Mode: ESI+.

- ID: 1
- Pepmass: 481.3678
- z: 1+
mass_to_charge:421.3469 rel:100 ann:C30H45O+ (C2H4O2 lost)
mass_to_charge:191.1796 rel:58 ann:C14H23+
mass_to_charge:121.1015 rel:38 ann:C9H13+
mass_to_charge:95.0861 rel:36 ann:C7H11+
mass_to_charge:149.0963 rel:36 ann:C10H13O+
mass_to_charge:107.0861 rel:30 ann:C8H11+
mass_to_charge:135.1170 rel:29 ann:C10H15+
mass_to_charge:481.3673 rel:27 ann:C32H49O3+ (precursor)
mass_to_charge:93.0705 rel:26 ann:C7H9+
mass_to_charge:119.0860 rel:24 ann:C9H11+
mass_to_charge:109.1017 rel:24 ann:C8H13+
mass_to_charge:81.0706 rel:21 ann:C6H9+
mass_to_charge:133.1016 rel:20 ann:C10H13+
mass_to_charge:105.0704 rel:17 ann:C8H9+
mass_to_charge:257.2261 rel:16
mass_to_charge:165.1276 rel:15 ann:C11H17O+
mass_to_charge:147.1169 rel:14 ann:C11H15+
mass_to_charge:69.0707 rel:13 ann:C5H9+
mass_to_charge:269.2265 rel:13
mass_to_charge:175.1483 rel:12 ann:C13H19+
mass_to_charge:159.1172 rel:10 ann:C12H15+
mass_to_charge:91.0548 rel:10 ann:C7H7+
mass_to_charge:67.0550 rel:10 ann:C5H7+
mass_to_charge:123.1174 rel:10 ann:C9H15+
mass_to_charge:145.1014 rel:9 ann:C11H13+
mass_to_charge:79.0549 rel:9 ann:C6H7+
mass_to_charge:189.1640 rel:9 ann:C14H21+
mass_to_charge:149.1325 rel:9 ann:C11H17+
END
Level 3: related to the [M+H-H2O]+ ion of Katonic acid methyl ester, COC(=O)C1(C)CCC2(C)CCC3(C)C(=CCC4C5(C)CCC(O)C(C)(C)C5CCC43C)C2C1, with +CO (+27.9949 Da). That gives C32H49O3+. Treat the relationship as a lead only. CE 27.5.

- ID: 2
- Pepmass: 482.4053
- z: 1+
mass_to_charge:89.0603 rel:100
mass_to_charge:57.0708 rel:67 ann:C4H9+
mass_to_charge:133.0860 rel:66
mass_to_charge:71.0863 rel:63 ann:C5H11+
mass_to_charge:465.3789 rel:48 ann:C25H53O7+ (NH3 lost)
mass_to_charge:283.1752 rel:45 ann:C12H27O7+ (C13H29N lost)
mass_to_charge:85.1018 rel:39 ann:C6H13+
mass_to_charge:177.1122 rel:29
mass_to_charge:69.0708 rel:9 ann:C5H9+
mass_to_charge:113.1329 rel:7 ann:C8H17+
mass_to_charge:99.1174 rel:6 ann:C7H15+
mass_to_charge:271.2639 rel:5
mass_to_charge:127.1484 rel:5 ann:C9H19+
mass_to_charge:111.1171 rel:4 ann:C8H15+
mass_to_charge:315.2892 rel:4
mass_to_charge:221.1385 rel:4
mass_to_charge:73.0654 rel:4
mass_to_charge:97.1019 rel:4
mass_to_charge:83.0860 rel:3
mass_to_charge:239.1489 rel:3
mass_to_charge:195.1229 rel:3
mass_to_charge:87.0445 rel:2
mass_to_charge:130.0866 rel:2
mass_to_charge:55.0550 rel:2
mass_to_charge:117.0915 rel:2
mass_to_charge:70.9687 rel:2
END
C25H56NO7+; most likely C25H52O7 as [M+NH4]+. No structure assigned. Class: Organooxygen compounds. Estimated probability 0.92. CE 27.5.
Structure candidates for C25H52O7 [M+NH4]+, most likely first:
CCCCCCCCCCCCCOCCOCCOCCOCCOCCOCCO (0.30)
CC(C)CCCCCCCCCCOCCOCCOCCOCCOCCOCCO (0.10)
something else (0.60)

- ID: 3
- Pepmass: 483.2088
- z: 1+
mass_to_charge:126.0552 rel:100 ann:C6H8NO2+
mass_to_charge:84.0451 rel:94 ann:C4H6NO+
mass_to_charge:280.1292 rel:57 ann:C13H18N3O4+
mass_to_charge:200.0707 rel:41 ann:C12H10NO2+
mass_to_charge:263.1030 rel:40 ann:C13H15N2O4+
mass_to_charge:120.0811 rel:34 ann:C8H10N+
mass_to_charge:91.0549 rel:28 ann:C7H7+
mass_to_charge:175.0868 rel:24 ann:C10H11N2O+
mass_to_charge:204.0869 rel:24 ann:C8H14NO5+
mass_to_charge:246.0764 rel:21 ann:C13H12NO4+
mass_to_charge:138.0553 rel:17 ann:C7H8NO2+
mass_to_charge:84.0815 rel:16 ann:C5H10N+
mass_to_charge:86.0607 rel:16 ann:C4H8NO+
mass_to_charge:166.0865 rel:15 ann:C9H12NO2+
mass_to_charge:221.0921 rel:13 ann:C11H13N2O3+
mass_to_charge:87.0560 rel:12 ann:C3H7N2O+
mass_to_charge:70.0660 rel:11 ann:C4H8N+
mass_to_charge:262.1184 rel:9
mass_to_charge:85.0291 rel:8 ann:C4H5O2+
mass_to_charge:172.0753 rel:8
mass_to_charge:68.0504 rel:8 ann:C4H6N+
mass_to_charge:182.0609 rel:7 ann:C12H8NO+
mass_to_charge:97.0290 rel:7 ann:C5H5O2+
mass_to_charge:103.0546 rel:7 ann:C8H7+
mass_to_charge:147.0443 rel:7 ann:C9H7O2+
mass_to_charge:69.0344 rel:6 ann:C4H5O+
mass_to_charge:110.0719 rel:6 ann:C5H8N3+
mass_to_charge:245.0919 rel:6 ann:C13H13N2O3+
END
C21H31N4O9+; most likely C21H30N4O9 as [M+H]+. No structure assigned. Class: Carboxylic acids and derivatives. Estimated probability 0.97. CE 27.5.
Structure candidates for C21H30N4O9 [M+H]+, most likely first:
CC(=O)NC1C(NC(=O)CC(N)C(=O)NC(Cc2ccccc2)C(=O)O)OC(CO)C(O)C1O (in silico) (0.21)
something else (0.79)

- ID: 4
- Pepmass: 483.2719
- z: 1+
mass_to_charge:311.2581 rel:100 ann:C19H35O3+ (C3H9O6P lost)
mass_to_charge:69.0707 rel:25 ann:C5H9+
mass_to_charge:55.0552 rel:21 ann:C4H7+
mass_to_charge:83.0862 rel:19 ann:C6H11+
mass_to_charge:97.1018 rel:15 ann:C7H13+
mass_to_charge:57.0708 rel:10 ann:C4H9+
mass_to_charge:98.9847 rel:9 ann:H4O4P+
mass_to_charge:57.0344 rel:8 ann:C3H5O+
mass_to_charge:155.0105 rel:6 ann:C3H8O5P+
mass_to_charge:71.0863 rel:5 ann:C5H11+
mass_to_charge:81.0706 rel:4 ann:C6H9+
mass_to_charge:93.0706 rel:4
mass_to_charge:111.1173 rel:4
mass_to_charge:107.0859 rel:4
mass_to_charge:447.2509 rel:4
mass_to_charge:95.0860 rel:3
mass_to_charge:67.0551 rel:3
mass_to_charge:121.1015 rel:2
mass_to_charge:97.0652 rel:2
mass_to_charge:85.1018 rel:2
END
C22H44O9P+; most likely C22H43O9P as [M+H]+. No structure assigned. Class: Glycerophospholipids. Estimated probability 0.98. CE 27.5.

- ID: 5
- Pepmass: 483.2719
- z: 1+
mass_to_charge:311.2581 rel:100 ann:C19H35O3+ (C3H9O6P lost)
mass_to_charge:69.0707 rel:21 ann:C5H9+
mass_to_charge:55.0551 rel:17 ann:C4H7+
mass_to_charge:83.0862 rel:16 ann:C6H11+
mass_to_charge:97.1016 rel:11 ann:C7H13+
mass_to_charge:57.0708 rel:9 ann:C4H9+
mass_to_charge:98.9848 rel:7 ann:H4O4P+
mass_to_charge:57.0344 rel:7 ann:C3H5O+
mass_to_charge:71.0864 rel:5 ann:C5H11+
mass_to_charge:81.0705 rel:4 ann:C6H9+
mass_to_charge:67.0549 rel:3
mass_to_charge:95.0860 rel:3
mass_to_charge:107.0858 rel:3
mass_to_charge:121.1015 rel:3
mass_to_charge:447.2497 rel:3
mass_to_charge:97.0654 rel:3
mass_to_charge:111.1171 rel:3
mass_to_charge:93.0703 rel:3
mass_to_charge:155.0103 rel:3
mass_to_charge:85.1018 rel:2
END
C22H44O9P+; most likely C22H43O9P as [M+H]+. No structure assigned. Class: Glycerophospholipids. Estimated probability 0.98. CE 27.5.

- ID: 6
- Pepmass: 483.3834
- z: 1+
mass_to_charge:483.3840 rel:100 ann:C32H51O3+ (precursor)
mass_to_charge:191.1796 rel:82 ann:C14H23+
mass_to_charge:95.0861 rel:49 ann:C7H11+
mass_to_charge:107.0860 rel:34 ann:C8H11+
mass_to_charge:121.1015 rel:28 ann:C9H13+
mass_to_charge:81.0706 rel:26 ann:C6H9+
mass_to_charge:135.1169 rel:25 ann:C10H15+
mass_to_charge:109.1016 rel:22 ann:C8H13+
mass_to_charge:93.0705 rel:14 ann:C7H9+
mass_to_charge:69.0708 rel:12 ann:C5H9+
mass_to_charge:149.0962 rel:8 ann:C10H13O+
mass_to_charge:119.0860 rel:7 ann:C9H11+
mass_to_charge:55.0551 rel:7 ann:C4H7+
mass_to_charge:123.1171 rel:7 ann:C9H15+
mass_to_charge:83.0861 rel:7 ann:C6H11+
mass_to_charge:133.1013 rel:7 ann:C10H13+
mass_to_charge:149.1324 rel:7 ann:C11H17+
mass_to_charge:105.0705 rel:6 ann:C8H9+
mass_to_charge:67.0550 rel:6 ann:C5H7+
mass_to_charge:79.0550 rel:5 ann:C6H7+
mass_to_charge:89.0604 rel:5
mass_to_charge:189.1642 rel:5 ann:C14H21+
mass_to_charge:97.1018 rel:5 ann:C7H13+
mass_to_charge:287.2378 rel:4 ann:C20H31O+ (C12H20O2 lost)
mass_to_charge:175.1487 rel:4 ann:C13H19+
mass_to_charge:423.3636 rel:4 ann:C30H47O+ (C2H4O2 lost)
mass_to_charge:137.1327 rel:4 ann:C10H17+
mass_to_charge:147.1173 rel:4 ann:C11H15+
END
C32H51O3+; most likely C32H50O3 as [M+H]+. No structure assigned. Class: Prenol lipids. Estimated probability 0.87. CE 27.5.

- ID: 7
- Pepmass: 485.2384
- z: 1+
mass_to_charge:81.0706 rel:100 ann:C6H9+
mass_to_charge:105.0704 rel:79 ann:C8H9+
mass_to_charge:147.1170 rel:65 ann:C11H15+
mass_to_charge:133.1014 rel:61 ann:C10H13+
mass_to_charge:119.0859 rel:44 ann:C9H11+
mass_to_charge:95.0862 rel:38 ann:C7H11+
mass_to_charge:107.0859 rel:37 ann:C8H11+
mass_to_charge:125.0963 rel:37 ann:C8H13O+
mass_to_charge:93.0705 rel:34 ann:C7H9+
mass_to_charge:219.1744 rel:32 ann:C15H23O+
mass_to_charge:109.1016 rel:31 ann:C8H13+
mass_to_charge:121.1014 rel:28 ann:C9H13+
mass_to_charge:91.0548 rel:27 ann:C7H7+
mass_to_charge:123.1171 rel:25 ann:C9H15+
mass_to_charge:85.0291 rel:25 ann:C4H5O2+
mass_to_charge:143.1066 rel:25 ann:C8H15O2+
mass_to_charge:67.0551 rel:22 ann:C5H7+
mass_to_charge:203.1795 rel:21 ann:C15H23+
mass_to_charge:159.1167 rel:20 ann:C12H15+
mass_to_charge:201.1644 rel:19 ann:C15H21+
mass_to_charge:145.1014 rel:18 ann:C11H13+
mass_to_charge:79.0550 rel:18 ann:C6H7+
mass_to_charge:161.1326 rel:17 ann:C12H17+
mass_to_charge:69.0343 rel:16 ann:C4H5O+
mass_to_charge:71.0499 rel:15 ann:C4H7O+
mass_to_charge:135.1169 rel:13 ann:C10H15+
mass_to_charge:69.0707 rel:13 ann:C5H9+
mass_to_charge:97.0290 rel:13 ann:C5H5O2+
END
Formula only (level 4): C24H36O10, [M+H]+. CE 27.5.

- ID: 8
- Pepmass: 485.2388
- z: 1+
mass_to_charge:191.1432 rel:100 ann:C13H19O+
mass_to_charge:173.1328 rel:35 ann:C13H17+
mass_to_charge:69.0344 rel:25 ann:C4H5O+
mass_to_charge:135.0806 rel:20 ann:C9H11O+
mass_to_charge:97.0290 rel:18 ann:C5H5O2+
mass_to_charge:85.0291 rel:15 ann:C4H5O2+
mass_to_charge:69.0707 rel:15 ann:C5H9+
mass_to_charge:131.0859 rel:14 ann:C10H11+
mass_to_charge:107.0860 rel:12 ann:C8H11+
mass_to_charge:485.2407 rel:11 ann:C24H37O10+ (precursor)
mass_to_charge:133.1014 rel:11 ann:C10H13+
mass_to_charge:305.1749 rel:10 ann:C18H25O4+ (C6H12O6 lost)
mass_to_charge:121.1015 rel:9 ann:C9H13+
mass_to_charge:115.0394 rel:8 ann:C5H7O3+
mass_to_charge:149.0963 rel:7 ann:C10H13O+
mass_to_charge:158.1094 rel:7
mass_to_charge:95.0861 rel:7 ann:C7H11+
mass_to_charge:119.0861 rel:7 ann:C9H11+
mass_to_charge:105.0703 rel:7 ann:C8H9+
mass_to_charge:81.0707 rel:7 ann:C6H9+
mass_to_charge:91.0549 rel:6 ann:C7H7+
mass_to_charge:123.0807 rel:6 ann:C8H11O+
mass_to_charge:111.0807 rel:6 ann:C7H11O+
mass_to_charge:127.0393 rel:5 ann:C6H7O3+
mass_to_charge:145.1012 rel:5 ann:C11H13+
mass_to_charge:57.0344 rel:5 ann:C3H5O+
mass_to_charge:93.0706 rel:5 ann:C7H9+
mass_to_charge:143.0854 rel:4 ann:C11H11+
END
Ion formula C24H37O10+; adduct and structure open. Estimated probability 1.00. CE 27.5.

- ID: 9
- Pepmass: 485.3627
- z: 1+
mass_to_charge:151.1119 rel:100 ann:C10H15O+
mass_to_charge:207.1381 rel:91 ann:C13H19O2+
mass_to_charge:107.0860 rel:72 ann:C8H11+
mass_to_charge:189.1275 rel:60 ann:C13H17O+
mass_to_charge:225.1485 rel:58 ann:C13H21O3+
mass_to_charge:93.0706 rel:53 ann:C7H9+
mass_to_charge:161.1325 rel:44 ann:C12H17+
mass_to_charge:105.0704 rel:41 ann:C8H9+
mass_to_charge:261.2212 rel:33 ann:C18H29O+
mass_to_charge:81.0706 rel:32 ann:C6H9+
mass_to_charge:119.0858 rel:30 ann:C9H11+
mass_to_charge:95.0861 rel:28 ann:C7H11+
mass_to_charge:79.0549 rel:26 ann:C6H7+
mass_to_charge:67.0551 rel:24 ann:C5H7+
mass_to_charge:91.0549 rel:20 ann:C7H7+
mass_to_charge:133.1012 rel:16 ann:C10H13+
mass_to_charge:121.1014 rel:16 ann:C9H13+
mass_to_charge:59.0501 rel:15 ann:C3H7O+
mass_to_charge:109.1016 rel:15 ann:C8H13+
mass_to_charge:147.1170 rel:15 ann:C11H15+
mass_to_charge:69.0707 rel:14 ann:C5H9+
mass_to_charge:131.0857 rel:13 ann:C10H11+
mass_to_charge:57.0708 rel:12 ann:C4H9+
mass_to_charge:135.1167 rel:10 ann:C10H15+
mass_to_charge:101.0599 rel:10 ann:C5H9O2+
mass_to_charge:123.0805 rel:10 ann:C8H11O+
mass_to_charge:243.2105 rel:10 ann:C18H27+
mass_to_charge:149.1325 rel:9 ann:C11H17+
END
Ion formula C31H49O4+; adduct and structure open. Estimated probability 0.99. CE 27.5.

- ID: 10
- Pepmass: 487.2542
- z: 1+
mass_to_charge:135.1169 rel:100 ann:C10H15+
mass_to_charge:81.0706 rel:97 ann:C6H9+
mass_to_charge:107.0859 rel:78 ann:C8H11+
mass_to_charge:93.0704 rel:72 ann:C7H9+
mass_to_charge:95.0861 rel:72 ann:C7H11+
mass_to_charge:123.1171 rel:56 ann:C9H15+
mass_to_charge:85.0291 rel:52 ann:C4H5O2+
mass_to_charge:149.1327 rel:50 ann:C11H17+
mass_to_charge:109.1017 rel:47 ann:C8H13+
mass_to_charge:121.1014 rel:44 ann:C9H13+
mass_to_charge:55.0551 rel:40 ann:C4H7+
mass_to_charge:69.0707 rel:34 ann:C5H9+
mass_to_charge:205.1956 rel:34 ann:C15H25+
mass_to_charge:69.0344 rel:34 ann:C4H5O+
mass_to_charge:221.1902 rel:33 ann:C15H25O+
mass_to_charge:83.0863 rel:32 ann:C6H11+
mass_to_charge:105.0703 rel:29 ann:C8H9+
mass_to_charge:143.1069 rel:28 ann:C8H15O2+
mass_to_charge:203.1800 rel:27 ann:C15H23+
mass_to_charge:119.0860 rel:27 ann:C9H11+
mass_to_charge:67.0551 rel:26 ann:C5H7+
mass_to_charge:137.1327 rel:25 ann:C10H17+
mass_to_charge:133.1014 rel:25 ann:C10H13+
mass_to_charge:97.0290 rel:24 ann:C5H5O2+
mass_to_charge:91.0548 rel:24 ann:C7H7+
mass_to_charge:87.0083 rel:23 ann:C3H3O3+
mass_to_charge:79.0550 rel:23 ann:C6H7+
mass_to_charge:99.0809 rel:23 ann:C6H11O+
END
Ion formula C24H39O10+; adduct and structure open. Estimated probability 0.95. CE 27.5.

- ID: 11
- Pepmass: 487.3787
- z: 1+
mass_to_charge:107.0860 rel:100 ann:C8H11+
mass_to_charge:227.1644 rel:99 ann:C13H23O3+
mass_to_charge:95.0861 rel:71 ann:C7H11+
mass_to_charge:191.1431 rel:69 ann:C13H19O+
mass_to_charge:93.0705 rel:65 ann:C7H9+
mass_to_charge:81.0707 rel:60 ann:C6H9+
mass_to_charge:261.2218 rel:59 ann:C18H29O+
mass_to_charge:79.0549 rel:53 ann:C6H7+
mass_to_charge:209.1537 rel:52 ann:C13H21O2+
mass_to_charge:121.1015 rel:50 ann:C9H13+
mass_to_charge:67.0551 rel:48 ann:C5H7+
mass_to_charge:109.1016 rel:43 ann:C8H13+
mass_to_charge:173.1328 rel:32 ann:C13H17+
mass_to_charge:105.0703 rel:32 ann:C8H9+
mass_to_charge:149.1327 rel:31 ann:C11H17+
mass_to_charge:91.0549 rel:29 ann:C7H7+
mass_to_charge:147.1166 rel:28 ann:C11H15+
mass_to_charge:131.0858 rel:27 ann:C10H11+
mass_to_charge:69.0707 rel:26 ann:C5H9+
mass_to_charge:163.1482 rel:25 ann:C12H19+
mass_to_charge:135.1169 rel:23 ann:C10H15+
mass_to_charge:133.1010 rel:23 ann:C10H13+
mass_to_charge:487.3754 rel:23 ann:C31H51O4+ (precursor)
mass_to_charge:119.0861 rel:21 ann:C9H11+
mass_to_charge:135.0804 rel:20 ann:C9H11O+
mass_to_charge:151.1117 rel:20 ann:C10H15O+
mass_to_charge:55.0551 rel:20 ann:C4H7+
mass_to_charge:125.0964 rel:19 ann:C8H13O+
END
Ion formula C31H51O4+; adduct and structure open. Estimated probability 0.97. CE 27.5.

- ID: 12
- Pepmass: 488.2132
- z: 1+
mass_to_charge:127.0393 rel:100 ann:C6H7O3+
mass_to_charge:85.0291 rel:69 ann:C4H5O2+
mass_to_charge:145.0497 rel:66 ann:C6H9O4+
mass_to_charge:103.0395 rel:60 ann:C4H7O3+
mass_to_charge:97.0290 rel:42 ann:C5H5O2+
mass_to_charge:99.0446 rel:41 ann:C5H7O2+
mass_to_charge:163.0603 rel:30 ann:C6H11O5+
mass_to_charge:109.0290 rel:20 ann:C6H5O2+
mass_to_charge:84.0815 rel:19
mass_to_charge:81.0342 rel:19 ann:C5H5O+
mass_to_charge:86.0608 rel:17
mass_to_charge:69.0344 rel:17 ann:C4H5O+
mass_to_charge:70.0660 rel:12
mass_to_charge:71.0500 rel:10 ann:C4H7O+
mass_to_charge:81.0707 rel:10 ann:C6H9+
mass_to_charge:68.0503 rel:9
mass_to_charge:100.0763 rel:9
mass_to_charge:271.0822 rel:9 ann:C12H15O7+
mass_to_charge:69.0706 rel:9 ann:C5H9+
mass_to_charge:289.0920 rel:8 ann:C12H17O8+ (C10H17NO3 lost)
mass_to_charge:57.0343 rel:8 ann:C3H5O+
mass_to_charge:73.0291 rel:7 ann:C3H5O2+
mass_to_charge:136.0758 rel:7
mass_to_charge:53.0394 rel:7 ann:C4H5+
mass_to_charge:95.0859 rel:6 ann:C7H11+
mass_to_charge:56.0503 rel:6
mass_to_charge:86.0969 rel:6
mass_to_charge:93.0705 rel:6 ann:C7H9+
END
C22H34NO11+; most likely C22H30O11 as [M+NH4]+. No structure assigned. Class: Saccharolipids. Estimated probability 0.95. CE 27.5.
Structure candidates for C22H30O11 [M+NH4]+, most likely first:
C=CCc1ccc(OC2OC(COC(=O)CC(C)(O)CC(=O)O)C(O)C(O)C2O)c(OC)c1 (in silico) (0.15)
something else (0.85)

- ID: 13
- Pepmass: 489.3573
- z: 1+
mass_to_charge:489.3576 rel:100 ann:C30H49O5+ (precursor)
mass_to_charge:67.0551 rel:56 ann:C5H7+
mass_to_charge:109.1016 rel:31 ann:C8H13+
mass_to_charge:81.0706 rel:28 ann:C6H9+
mass_to_charge:93.0704 rel:26 ann:C7H9+
mass_to_charge:79.0549 rel:21 ann:C6H7+
mass_to_charge:95.0861 rel:19 ann:C7H11+
mass_to_charge:119.0859 rel:18 ann:C9H11+
mass_to_charge:91.0548 rel:17 ann:C7H7+
mass_to_charge:105.0703 rel:15 ann:C8H9+
mass_to_charge:107.0859 rel:13 ann:C8H11+
mass_to_charge:55.0551 rel:12 ann:C4H7+
mass_to_charge:133.1012 rel:12 ann:C10H13+
mass_to_charge:121.1015 rel:11 ann:C9H13+
mass_to_charge:131.0856 rel:11 ann:C10H11+
mass_to_charge:145.1013 rel:11 ann:C11H13+
mass_to_charge:397.3103 rel:11 ann:C27H41O2+ (C3H8O3 lost)
mass_to_charge:69.0706 rel:10 ann:C5H9+
mass_to_charge:471.3464 rel:9
mass_to_charge:159.1170 rel:8 ann:C12H15+
mass_to_charge:173.1175 rel:8 ann:C9H17O3+
mass_to_charge:147.1169 rel:8 ann:C11H15+
mass_to_charge:135.1170 rel:7 ann:C10H15+
mass_to_charge:83.0862 rel:6 ann:C6H11+
mass_to_charge:117.0700 rel:6 ann:C9H9+
mass_to_charge:173.1328 rel:5 ann:C13H17+
mass_to_charge:379.3004 rel:5 ann:C27H39O+ (C3H10O4 lost)
mass_to_charge:161.1327 rel:5 ann:C12H17+
END
Ion formula C30H49O5+; adduct and structure open. Estimated probability 1.00. CE 27.5.

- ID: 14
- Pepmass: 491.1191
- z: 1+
mass_to_charge:287.0551 rel:100 ann:C15H11O6+
mass_to_charge:81.0342 rel:10
mass_to_charge:69.0343 rel:8
mass_to_charge:109.0288 rel:8 ann:C6H5O2+
mass_to_charge:127.0392 rel:7 ann:C6H7O3+
mass_to_charge:85.0291 rel:6
mass_to_charge:97.0290 rel:6
mass_to_charge:187.0602 rel:5 ann:C8H11O5+
mass_to_charge:153.0184 rel:3
mass_to_charge:163.1118 rel:3
mass_to_charge:311.1488 rel:3
mass_to_charge:191.1067 rel:3
mass_to_charge:121.0287 rel:2
mass_to_charge:53.0395 rel:2
mass_to_charge:99.0445 rel:2
END
Tentative: kaempferol-O-acetylhexoside (C23H22O12, [M+H]+), CC(=O)OCC1OC(Oc2c(-c3ccc(O)cc3)oc3cc(O)cc(O)c3c2=O)C(O)C(O)C1O, or a close isomer. Belongs to Phenylpropanoids and polyketides > Flavonoids. CE 27.5.

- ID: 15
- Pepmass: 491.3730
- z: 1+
mass_to_charge:67.0551 rel:100 ann:C5H7+
mass_to_charge:491.3737 rel:84 ann:C30H51O5+ (precursor)
mass_to_charge:109.1016 rel:60 ann:C8H13+
mass_to_charge:81.0706 rel:50 ann:C6H9+
mass_to_charge:95.0861 rel:34 ann:C7H11+
mass_to_charge:93.0705 rel:16 ann:C7H9+
mass_to_charge:79.0549 rel:15 ann:C6H7+
mass_to_charge:173.1176 rel:14 ann:C9H17O3+
mass_to_charge:55.0551 rel:13 ann:C4H7+
mass_to_charge:91.0549 rel:12 ann:C7H7+
mass_to_charge:69.0707 rel:10 ann:C5H9+
mass_to_charge:119.0858 rel:10 ann:C9H11+
mass_to_charge:83.0862 rel:9 ann:C6H11+
mass_to_charge:107.0860 rel:9 ann:C8H11+
mass_to_charge:105.0704 rel:7 ann:C8H9+
mass_to_charge:121.1015 rel:7 ann:C9H13+
mass_to_charge:123.1171 rel:6 ann:C9H15+
mass_to_charge:263.2370 rel:5 ann:C18H31O+
mass_to_charge:473.3627 rel:5 ann:C30H49O4+ (H2O lost)
mass_to_charge:133.1013 rel:4 ann:C10H13+
mass_to_charge:135.1169 rel:4 ann:C10H15+
mass_to_charge:65.0394 rel:3
mass_to_charge:59.0501 rel:3
mass_to_charge:97.1018 rel:3
mass_to_charge:57.0708 rel:3
mass_to_charge:147.1170 rel:3
mass_to_charge:155.1069 rel:3
mass_to_charge:137.0963 rel:3
END
Ion formula C30H51O5+; adduct and structure open. Estimated probability 0.98. CE 27.5.

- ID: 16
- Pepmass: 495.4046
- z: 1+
mass_to_charge:477.3943 rel:100 ann:C30H53O4+ (H2O lost)
mass_to_charge:139.0755 rel:72 ann:C8H11O2+
mass_to_charge:445.3678 rel:32 ann:C29H49O3+ (CH6O2 lost)
mass_to_charge:57.0708 rel:28 ann:C4H9+
mass_to_charge:127.0758 rel:26 ann:C7H11O2+
mass_to_charge:71.0864 rel:24 ann:C5H11+
mass_to_charge:81.0706 rel:23 ann:C6H9+
mass_to_charge:69.0707 rel:17 ann:C5H9+
mass_to_charge:83.0863 rel:13 ann:C6H11+
mass_to_charge:85.1016 rel:12 ann:C6H13+
mass_to_charge:95.0861 rel:12 ann:C7H11+
mass_to_charge:417.3722 rel:12
mass_to_charge:125.0605 rel:11 ann:C7H9O2+
mass_to_charge:109.0652 rel:11 ann:C7H9O+
mass_to_charge:109.1015 rel:10 ann:C8H13+
mass_to_charge:67.0551 rel:9 ann:C5H7+
mass_to_charge:177.0909 rel:9 ann:C11H13O2+
mass_to_charge:55.0550 rel:8 ann:C4H7+
mass_to_charge:97.1017 rel:7 ann:C7H13+
mass_to_charge:347.3313 rel:7 ann:C24H43O+ (C6H12O4 lost)
mass_to_charge:123.0807 rel:7 ann:C8H11O+
mass_to_charge:93.0705 rel:7 ann:C7H9+
mass_to_charge:79.0548 rel:6 ann:C6H7+
mass_to_charge:111.1173 rel:6 ann:C8H15+
mass_to_charge:319.2989 rel:5
mass_to_charge:123.1173 rel:5 ann:C9H15+
mass_to_charge:147.1171 rel:5 ann:C11H15+
mass_to_charge:107.0862 rel:5 ann:C8H11+
END
Ion formula C30H55O5+; adduct and structure open. Estimated probability 0.99. CE 27.5.

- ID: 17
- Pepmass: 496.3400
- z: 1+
mass_to_charge:104.1075 rel:100 ann:C5H14NO+
mass_to_charge:184.0735 rel:97 ann:C5H15NO4P+
mass_to_charge:86.0971 rel:50 ann:C5H12N+
mass_to_charge:496.3400 rel:38 ann:C24H51NO7P+ (precursor)
mass_to_charge:125.0001 rel:27 ann:C2H6O4P+
mass_to_charge:60.0817 rel:17 ann:C3H10N+
mass_to_charge:478.3297 rel:8 ann:C24H49NO6P+ (H2O lost)
mass_to_charge:71.0738 rel:6
mass_to_charge:98.9847 rel:4
mass_to_charge:57.0708 rel:3
mass_to_charge:313.2738 rel:2
mass_to_charge:71.0863 rel:2
END
LPC 16:0, C24H50NO7P, [M+H]+; lysophosphatidylcholine by its class-specific fragments. Branching and the place of the chain on the backbone are not determined. CE 27.5.

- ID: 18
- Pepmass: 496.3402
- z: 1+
mass_to_charge:184.0735 rel:100 ann:C5H15NO4P+
mass_to_charge:86.0971 rel:28 ann:C5H12N+
mass_to_charge:125.0001 rel:20 ann:C2H6O4P+
mass_to_charge:60.0817 rel:6 ann:C3H10N+
mass_to_charge:496.3396 rel:4 ann:C24H51NO7P+ (precursor)
mass_to_charge:104.1075 rel:3
mass_to_charge:71.0738 rel:3
mass_to_charge:98.9847 rel:2
END
[M+H]+ of LPC 16:0, C24H50NO7P (rule-based lipid annotation). The spectrum gives chain length, not branching or attachment site. CE 27.5.

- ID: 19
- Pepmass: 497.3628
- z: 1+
mass_to_charge:497.3627 rel:100 ann:C32H49O4+ (precursor)
mass_to_charge:229.1590 rel:17 ann:C16H21O+
mass_to_charge:479.3525 rel:17 ann:C32H47O3+ (H2O lost)
mass_to_charge:121.0651 rel:14 ann:C8H9O+
mass_to_charge:159.0806 rel:14 ann:C11H11O+
mass_to_charge:147.0805 rel:12 ann:C10H11O+
mass_to_charge:89.0603 rel:12
mass_to_charge:123.1171 rel:11 ann:C9H15+
mass_to_charge:95.0861 rel:11 ann:C7H11+
mass_to_charge:107.0860 rel:11 ann:C8H11+
mass_to_charge:243.1742 rel:11 ann:C17H23O+
mass_to_charge:121.1015 rel:10 ann:C9H13+
mass_to_charge:119.0857 rel:9 ann:C9H11+
mass_to_charge:81.0705 rel:8 ann:C6H9+
mass_to_charge:421.3103 rel:8 ann:C29H41O2+ (C3H8O2 lost)
mass_to_charge:283.1765 rel:8
mass_to_charge:123.0810 rel:8 ann:C8H11O+
mass_to_charge:93.0705 rel:7 ann:C7H9+
mass_to_charge:161.0964 rel:6 ann:C11H13O+
mass_to_charge:163.1482 rel:6 ann:C12H19+
mass_to_charge:284.1791 rel:6
mass_to_charge:133.0861 rel:6
mass_to_charge:135.0804 rel:6 ann:C9H11O+
mass_to_charge:109.1017 rel:6 ann:C8H13+
mass_to_charge:439.3210 rel:5 ann:C29H43O3+ (C3H6O lost)
mass_to_charge:175.1117 rel:5 ann:C12H15O+
mass_to_charge:187.1121 rel:5 ann:C13H15O+
mass_to_charge:303.1944 rel:5
END
Ion formula C32H49O4+; adduct and structure open. Estimated probability 0.97. CE 27.5.

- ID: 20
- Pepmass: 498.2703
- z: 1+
mass_to_charge:98.0970 rel:100 ann:C6H12N+
mass_to_charge:498.2704 rel:85 ann:C24H35F3N5O3+ (precursor)
mass_to_charge:177.0547 rel:38 ann:C10H9O3+
mass_to_charge:140.1435 rel:36 ann:C9H18N+
mass_to_charge:334.2011 rel:23 ann:C17H26N4O3+•
mass_to_charge:158.1541 rel:19 ann:C9H20NO+
mass_to_charge:70.0659 rel:18 ann:C4H8N+
mass_to_charge:480.2603 rel:18 ann:C24H33F3N5O2+ (H2O lost)
mass_to_charge:145.0285 rel:16 ann:C9H5O2+
mass_to_charge:84.0815 rel:9 ann:C5H10N+
mass_to_charge:85.0291 rel:9 ann:C4H5O2+
mass_to_charge:71.0500 rel:7 ann:C4H7O+
mass_to_charge:67.0551 rel:5 ann:C5H7+
mass_to_charge:86.0971 rel:4 ann:C5H12N+
mass_to_charge:138.1282 rel:4
mass_to_charge:117.0339 rel:3
mass_to_charge:352.2123 rel:3
mass_to_charge:147.0440 rel:2
mass_to_charge:72.0816 rel:2
mass_to_charge:96.0813 rel:2
mass_to_charge:129.1026 rel:2
mass_to_charge:120.0814 rel:2
END
Level 4: C24H34F3N5O3 | [M+H]+. CE 27.5.

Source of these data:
Source given for the study: Sedum alfredii
MS platform: Q Exactive
Data set: Reference metabolome of Sedum alfredii, several tissues, redundant spectra removed
